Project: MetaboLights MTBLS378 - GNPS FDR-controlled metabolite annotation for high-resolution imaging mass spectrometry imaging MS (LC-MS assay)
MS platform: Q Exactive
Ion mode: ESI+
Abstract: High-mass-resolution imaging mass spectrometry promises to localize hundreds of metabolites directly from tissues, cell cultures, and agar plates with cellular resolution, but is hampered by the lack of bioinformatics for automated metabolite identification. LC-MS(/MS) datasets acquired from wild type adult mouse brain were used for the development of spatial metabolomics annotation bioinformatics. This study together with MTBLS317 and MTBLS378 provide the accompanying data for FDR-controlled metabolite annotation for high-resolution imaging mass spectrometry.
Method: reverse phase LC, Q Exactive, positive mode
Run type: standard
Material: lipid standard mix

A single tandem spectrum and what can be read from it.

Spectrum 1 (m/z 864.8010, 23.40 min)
69.071 ... 15 = C5H9+; 71.086 ... 18 = C5H11+; 71.091 ... 18; 81.070 ... 27 = C6H9+; 83.086 ... 30 = C6H11+; 85.102 ... 16 = C6H13+; 95.086 ... 39 = C7H11+; 97.102 ... 21 = C7H13+; 109.102 ... 19 = C8H13+; 184.073 ... 11; 565.518 ... 32; 577.523 ... 21 = C37H69O4+; 591.536 ... 24 = C38H71O4+; 864.801 ... 100 = C54H106NO6+ precursor
Interpretation: triacylglycerol; TG 51:1; C54H102O6; [M+NH4]+.
